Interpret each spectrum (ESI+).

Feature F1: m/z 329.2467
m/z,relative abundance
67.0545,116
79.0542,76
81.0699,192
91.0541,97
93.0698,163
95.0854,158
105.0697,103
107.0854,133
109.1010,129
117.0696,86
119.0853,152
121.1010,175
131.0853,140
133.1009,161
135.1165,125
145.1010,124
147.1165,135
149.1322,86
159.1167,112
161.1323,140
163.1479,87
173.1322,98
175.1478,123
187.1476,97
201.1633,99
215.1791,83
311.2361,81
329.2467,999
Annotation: Ion formula C22H33O2+; adduct and structure open. Class: Fatty Acyls. tR 464 s.
Assigned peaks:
329.2467 = precursor
311.2361 = C22H31O+ loss of H2O
215.1791 = C16H23+ loss of C6H10O2
201.1633 = C15H21+ loss of C7H12O2
187.1476 = C14H19+ loss of C8H14O2
175.1478 = C13H19+ loss of C9H14O2
173.1322 = C13H17+ loss of C9H16O2
163.1479 = C12H19+ loss of C10H14O2
161.1323 = C12H17+ loss of C10H16O2
159.1167 = C12H15+ loss of C10H18O2
149.1322 = C11H17+ loss of C11H16O2
147.1165 = C11H15+ loss of C11H18O2
145.1010 = C11H13+ loss of C11H20O2
135.1165 = C10H15+ loss of C12H18O2
133.1009 = C10H13+ loss of C12H20O2
131.0853 = C10H11+ loss of C12H22O2
121.1010 = C9H13+
119.0853 = C9H11+
117.0696 = C9H9+
109.1010 = C8H13+
107.0854 = C8H11+
105.0697 = C8H9+
95.0854 = C7H11+
93.0698 = C7H9+
91.0541 = C7H7+
81.0699 = C6H9+
79.0542 = C6H7+
67.0545 = C5H7+

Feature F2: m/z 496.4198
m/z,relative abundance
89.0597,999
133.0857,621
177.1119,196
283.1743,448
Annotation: Likely formula C26H54O7 ([M+NH4]+, ion C26H58NO7+). Class: Organooxygen compounds. tR 467 s.
Assigned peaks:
283.1743 = C12H27O7+
Ranked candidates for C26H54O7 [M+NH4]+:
3,6,9,12,15,18-Hexaoxadotriacontan-1-ol, CCCCCCCCCCCCCCOCCOCCOCCOCCOCCOCCO, p=0.30
CCCCCCCCCCCCC(C)OCCOCCOCCOCCOCCOCCO (in silico), p=0.07
not listed, p=0.63

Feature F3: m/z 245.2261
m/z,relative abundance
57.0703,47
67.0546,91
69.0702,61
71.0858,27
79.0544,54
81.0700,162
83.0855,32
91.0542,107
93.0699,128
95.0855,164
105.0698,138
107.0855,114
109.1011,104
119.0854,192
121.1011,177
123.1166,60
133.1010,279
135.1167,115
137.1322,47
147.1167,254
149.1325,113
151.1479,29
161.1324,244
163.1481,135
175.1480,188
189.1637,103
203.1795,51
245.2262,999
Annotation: Ion formula C18H29+; adduct and structure open. tR 473 s.
Assigned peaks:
245.2262 = precursor
203.1795 = C15H23+ loss of C3H6
189.1637 = C14H21+ loss of C4H8
175.1480 = C13H19+ loss of C5H10
163.1481 = C12H19+ loss of C6H10
161.1324 = C12H17+ loss of C6H12
151.1479 = C11H19+ loss of C7H10
149.1325 = C11H17+ loss of C7H12
147.1167 = C11H15+ loss of C7H14
137.1322 = C10H17+ loss of C8H12
135.1167 = C10H15+ loss of C8H14
133.1010 = C10H13+ loss of C8H16
123.1166 = C9H15+ loss of C9H14
121.1011 = C9H13+ loss of C9H16
119.0854 = C9H11+ loss of C9H18
109.1011 = C8H13+ loss of C10H16
107.0855 = C8H11+ loss of C10H18
105.0698 = C8H9+ loss of C10H20
95.0855 = C7H11+ loss of C11H18
93.0699 = C7H9+ loss of C11H20
91.0542 = C7H7+ loss of C11H22
83.0855 = C6H11+ loss of C12H18
81.0700 = C6H9+ loss of C12H20
79.0544 = C6H7+ loss of C12H22
71.0858 = C5H11+ loss of C13H18
69.0702 = C5H9+ loss of C13H20
67.0546 = C5H7+ loss of C13H22
57.0703 = C4H9+ loss of C14H20

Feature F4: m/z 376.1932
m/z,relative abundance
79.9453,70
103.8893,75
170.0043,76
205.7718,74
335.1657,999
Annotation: No confident match or formula. tR 476 s.

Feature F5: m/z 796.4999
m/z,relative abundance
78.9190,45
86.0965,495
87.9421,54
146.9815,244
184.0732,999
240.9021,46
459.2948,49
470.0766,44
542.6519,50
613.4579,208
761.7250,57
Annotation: No annotation. tR 486 s.

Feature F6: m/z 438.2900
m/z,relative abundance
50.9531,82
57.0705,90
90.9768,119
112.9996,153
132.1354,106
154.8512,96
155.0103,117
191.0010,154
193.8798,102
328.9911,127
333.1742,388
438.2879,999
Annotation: No annotation. tR 493 s.

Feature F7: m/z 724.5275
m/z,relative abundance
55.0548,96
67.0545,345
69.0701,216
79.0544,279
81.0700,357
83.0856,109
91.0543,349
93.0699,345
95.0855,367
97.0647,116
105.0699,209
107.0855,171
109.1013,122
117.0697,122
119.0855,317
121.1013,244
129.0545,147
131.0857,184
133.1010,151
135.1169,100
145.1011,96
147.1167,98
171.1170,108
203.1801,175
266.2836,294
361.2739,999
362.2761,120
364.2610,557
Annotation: Ion formula C41H75NO7P+; adduct and structure open. Class: Glycerophospholipids. tR 494 s.
Assigned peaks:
364.2610 = C18H39NO4P+
361.2739 = C23H37O3+
266.2836 = C18H36N+
203.1801 = C15H23+
171.1170 = C13H15+
147.1167 = C11H15+
145.1011 = C11H13+
135.1169 = C10H15+
133.1010 = C10H13+
131.0857 = C10H11+
129.0545 = C6H9O3+
121.1013 = C9H13+
119.0855 = C9H11+
117.0697 = C9H9+
109.1013 = C8H13+
107.0855 = C8H11+
105.0699 = C8H9+
97.0647 = C6H9O+
95.0855 = C7H11+
93.0699 = C7H9+
91.0543 = C7H7+
83.0856 = C6H11+
81.0700 = C6H9+
79.0544 = C6H7+
69.0701 = C5H9+
67.0545 = C5H7+
55.0548 = C4H7+

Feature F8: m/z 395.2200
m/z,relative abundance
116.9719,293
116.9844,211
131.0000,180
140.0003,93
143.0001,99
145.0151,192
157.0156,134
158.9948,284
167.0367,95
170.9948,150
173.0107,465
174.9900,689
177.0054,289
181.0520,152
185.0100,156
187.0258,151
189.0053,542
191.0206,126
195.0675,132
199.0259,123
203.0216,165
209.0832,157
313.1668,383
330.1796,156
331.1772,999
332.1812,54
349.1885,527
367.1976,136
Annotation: Unknown. tR 495 s.

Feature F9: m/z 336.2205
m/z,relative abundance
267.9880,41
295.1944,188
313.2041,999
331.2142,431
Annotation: Unassigned. tR 495 s.

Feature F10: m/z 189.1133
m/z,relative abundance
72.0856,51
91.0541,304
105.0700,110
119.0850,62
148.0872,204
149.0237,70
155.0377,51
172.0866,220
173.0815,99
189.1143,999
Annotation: Ion formula C10H13N4+; adduct and structure open. tR 499 s.
Assigned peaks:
189.1143 = precursor
173.0815 = C9H9N4+ loss of CH4
172.0866 = C10H10N3+ loss of NH3
148.0872 = C8H10N3+ loss of C2H3N
105.0700 = C8H9+ loss of C2H4N4
91.0541 = C7H7+ loss of C3H6N4

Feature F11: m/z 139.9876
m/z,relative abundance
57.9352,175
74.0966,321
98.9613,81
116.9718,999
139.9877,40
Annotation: Not annotated. tR 500 s.

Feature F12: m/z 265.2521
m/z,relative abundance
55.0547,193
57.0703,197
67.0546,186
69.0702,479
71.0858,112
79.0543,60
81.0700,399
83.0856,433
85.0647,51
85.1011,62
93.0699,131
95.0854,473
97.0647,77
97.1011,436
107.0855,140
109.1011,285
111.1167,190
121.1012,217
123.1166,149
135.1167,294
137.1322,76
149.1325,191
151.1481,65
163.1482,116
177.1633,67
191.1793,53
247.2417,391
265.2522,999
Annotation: Ion formula C18H33O+; adduct and structure open. Class: Fatty Acyls. tR 501 s.
Assigned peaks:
265.2522 = precursor
247.2417 = C18H31+ loss of H2O
191.1793 = C14H23+ loss of C4H10O
177.1633 = C13H21+ loss of C5H12O
163.1482 = C12H19+ loss of C6H14O
151.1481 = C11H19+ loss of C7H14O
149.1325 = C11H17+ loss of C7H16O
137.1322 = C10H17+ loss of C8H16O
135.1167 = C10H15+ loss of C8H18O
123.1166 = C9H15+ loss of C9H18O
121.1012 = C9H13+ loss of C9H20O
111.1167 = C8H15+ loss of C10H18O
109.1011 = C8H13+ loss of C10H20O
107.0855 = C8H11+ loss of C10H22O
97.1011 = C7H13+ loss of C11H20O
97.0647 = C6H9O+ loss of C12H24
95.0854 = C7H11+ loss of C11H22O
93.0699 = C7H9+ loss of C11H24O
85.1011 = C6H13+ loss of C12H20O
85.0647 = C5H9O+ loss of C13H24
83.0856 = C6H11+ loss of C12H22O
81.0700 = C6H9+ loss of C12H24O
79.0543 = C6H7+ loss of C12H26O
71.0858 = C5H11+ loss of C13H22O
69.0702 = C5H9+ loss of C13H24O
67.0546 = C5H7+ loss of C13H26O
57.0703 = C4H9+
55.0547 = C4H7+

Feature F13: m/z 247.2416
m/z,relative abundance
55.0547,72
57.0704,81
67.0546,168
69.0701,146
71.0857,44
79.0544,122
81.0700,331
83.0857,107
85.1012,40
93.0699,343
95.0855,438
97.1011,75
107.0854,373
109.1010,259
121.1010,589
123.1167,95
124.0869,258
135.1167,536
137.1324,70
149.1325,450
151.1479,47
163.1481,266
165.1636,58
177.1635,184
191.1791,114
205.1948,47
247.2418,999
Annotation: Ion formula C18H31+; adduct and structure open. tR 502 s.
Assigned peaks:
247.2418 = precursor
205.1948 = C15H25+ loss of C3H6
191.1791 = C14H23+ loss of C4H8
177.1635 = C13H21+ loss of C5H10
165.1636 = C12H21+ loss of C6H10
163.1481 = C12H19+ loss of C6H12
151.1479 = C11H19+ loss of C7H12
149.1325 = C11H17+ loss of C7H14
137.1324 = C10H17+ loss of C8H14
135.1167 = C10H15+ loss of C8H16
123.1167 = C9H15+ loss of C9H16
121.1010 = C9H13+ loss of C9H18
109.1010 = C8H13+ loss of C10H18
107.0854 = C8H11+ loss of C10H20
97.1011 = C7H13+ loss of C11H18
95.0855 = C7H11+ loss of C11H20
93.0699 = C7H9+ loss of C11H22
85.1012 = C6H13+ loss of C12H18
83.0857 = C6H11+ loss of C12H20
81.0700 = C6H9+ loss of C12H22
79.0544 = C6H7+ loss of C12H24
71.0857 = C5H11+ loss of C13H20
69.0701 = C5H9+ loss of C13H22
67.0546 = C5H7+ loss of C13H24
57.0704 = C4H9+ loss of C14H22
55.0547 = C4H7+ loss of C14H24

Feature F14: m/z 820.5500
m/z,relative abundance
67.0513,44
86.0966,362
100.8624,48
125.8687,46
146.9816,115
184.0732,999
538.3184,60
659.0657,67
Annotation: Not annotated. tR 502 s.

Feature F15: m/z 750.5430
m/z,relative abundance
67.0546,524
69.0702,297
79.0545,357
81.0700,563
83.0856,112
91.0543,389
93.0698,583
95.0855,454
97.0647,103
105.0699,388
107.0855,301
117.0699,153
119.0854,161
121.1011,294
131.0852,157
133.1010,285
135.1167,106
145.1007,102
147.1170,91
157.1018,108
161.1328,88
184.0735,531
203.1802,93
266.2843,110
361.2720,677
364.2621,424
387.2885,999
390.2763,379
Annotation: Ion formula C43H77NO7P+; adduct and structure open. Class: Glycerophospholipids. tR 509 s.
Assigned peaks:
390.2763 = C20H41NO4P+
387.2885 = C25H39O3+
361.2720 = C23H37O3+
266.2843 = C18H36N+
203.1802 = C15H23+
184.0735 = C5H15NO4P+
161.1328 = C12H17+
157.1018 = C12H13+
147.1170 = C11H15+
145.1007 = C11H13+
135.1167 = C10H15+
133.1010 = C10H13+
131.0852 = C10H11+
121.1011 = C9H13+
119.0854 = C9H11+
117.0699 = C9H9+
107.0855 = C8H11+
105.0699 = C8H9+
97.0647 = C6H9O+
95.0855 = C7H11+
93.0698 = C7H9+
91.0543 = C7H7+
83.0856 = C6H11+
81.0700 = C6H9+
79.0545 = C6H7+
69.0702 = C5H9+
67.0546 = C5H7+

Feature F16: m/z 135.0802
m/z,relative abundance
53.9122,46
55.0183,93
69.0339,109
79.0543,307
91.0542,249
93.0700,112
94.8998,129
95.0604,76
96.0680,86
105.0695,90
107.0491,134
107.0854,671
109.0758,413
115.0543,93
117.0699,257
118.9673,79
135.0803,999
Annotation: Ion formula C9H11O+; adduct and structure open. tR 510 s.
Assigned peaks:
135.0803 = precursor
117.0699 = C9H9+ loss of H2O
107.0854 = C8H11+ loss of CO
107.0491 = C7H7O+ loss of C2H4
105.0695 = C8H9+ loss of CH2O
93.0700 = C7H9+ loss of C2H2O
91.0542 = C7H7+ loss of C2H4O
79.0543 = C6H7+ loss of C3H4O
69.0339 = C4H5O+ loss of C5H6
55.0183 = C3H3O+ loss of C6H8

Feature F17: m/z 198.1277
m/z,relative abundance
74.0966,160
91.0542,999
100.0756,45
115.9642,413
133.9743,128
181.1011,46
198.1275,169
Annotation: Ion formula C14H16N+; adduct and structure open. Class: Benzene and substituted derivatives. tR 516 s.
Assigned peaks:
198.1275 = precursor
181.1011 = C14H13+ loss of NH3
91.0542 = C7H7+ loss of C7H9N

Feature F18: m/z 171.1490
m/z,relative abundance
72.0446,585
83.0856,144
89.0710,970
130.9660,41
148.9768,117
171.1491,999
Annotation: Likely formula C9H18N2O ([M+H]+, ion C9H19N2O+). tR 528 s.
Assigned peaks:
171.1491 = precursor
89.0710 = C3H9N2O+ loss of C6H10
83.0856 = C6H11+ loss of C3H8N2O
72.0446 = C3H6NO+ loss of C6H13N
Ranked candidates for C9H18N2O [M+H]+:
3-Cyclohexyl-1,1-dimethylurea, CN(C)C(=O)NC1CCCCC1, p=0.19
not listed, p=0.81

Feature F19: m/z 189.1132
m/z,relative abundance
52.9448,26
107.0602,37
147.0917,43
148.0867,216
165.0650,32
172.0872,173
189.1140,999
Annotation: Ion formula C10H13N4+; adduct and structure open. tR 529 s.
Assigned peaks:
189.1140 = precursor
172.0872 = C10H10N3+ loss of NH3
148.0867 = C8H10N3+ loss of C2H3N
147.0917 = C9H11N2+ loss of CH2N2
107.0602 = C6H7N2+ loss of C4H6N2

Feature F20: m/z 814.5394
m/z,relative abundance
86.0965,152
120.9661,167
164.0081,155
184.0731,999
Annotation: No annotation. tR 534 s.

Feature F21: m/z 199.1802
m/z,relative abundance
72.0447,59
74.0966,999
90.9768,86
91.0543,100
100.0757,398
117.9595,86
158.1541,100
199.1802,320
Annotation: Likely formula C11H22N2O ([M+H]+, ion C11H23N2O+). tR 535 s.
Assigned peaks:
199.1802 = precursor
158.1541 = C9H20NO+ loss of C2H3N
100.0757 = C5H10NO+ loss of C6H13N
91.0543 = C7H7+ loss of C4H16N2O
74.0966 = C4H12N+ loss of C7H11NO
72.0447 = C3H6NO+ loss of C8H17N
Ranked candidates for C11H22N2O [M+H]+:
3-cyclohexyl-1,1-diethylurea, CCN(CC)C(=O)NC1CCCCC1, p=0.36
not listed, p=0.64

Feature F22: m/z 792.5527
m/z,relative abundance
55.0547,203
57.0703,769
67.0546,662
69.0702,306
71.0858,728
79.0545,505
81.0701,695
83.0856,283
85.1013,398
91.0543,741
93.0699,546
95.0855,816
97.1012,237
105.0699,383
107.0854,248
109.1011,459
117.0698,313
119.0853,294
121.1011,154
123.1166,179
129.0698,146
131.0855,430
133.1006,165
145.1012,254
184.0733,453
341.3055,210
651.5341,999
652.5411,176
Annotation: Ion formula C45H79NO8P+; adduct and structure open. Class: Glycerophospholipids. tR 540 s.
Assigned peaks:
652.5411 = C39H75NO4P+ loss of C6H4O4
651.5341 = C43H71O4+ loss of C2H8NO4P
341.3055 = C21H41O3+
184.0733 = C5H15NO4P+
145.1012 = C11H13+
133.1006 = C10H13+
131.0855 = C10H11+
129.0698 = C10H9+
123.1166 = C9H15+
121.1011 = C9H13+
119.0853 = C9H11+
117.0698 = C9H9+
109.1011 = C8H13+
107.0854 = C8H11+
105.0699 = C8H9+
97.1012 = C7H13+
95.0855 = C7H11+
93.0699 = C7H9+
91.0543 = C7H7+
85.1013 = C6H13+
83.0856 = C6H11+
81.0701 = C6H9+
79.0545 = C6H7+
71.0858 = C5H11+
69.0702 = C5H9+
67.0546 = C5H7+
57.0703 = C4H9+
55.0547 = C4H7+

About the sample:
Organism or sample type: Mus musculus
Mass spectrometer: Q Exactive
Study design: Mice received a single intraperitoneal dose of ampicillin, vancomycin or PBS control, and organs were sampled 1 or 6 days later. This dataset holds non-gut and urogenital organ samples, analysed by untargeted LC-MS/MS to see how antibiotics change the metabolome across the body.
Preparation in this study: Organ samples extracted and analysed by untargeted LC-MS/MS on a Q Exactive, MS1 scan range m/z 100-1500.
This injection: sex: female; material: lung
Title: ABX 3D Mouse Plates 22-28
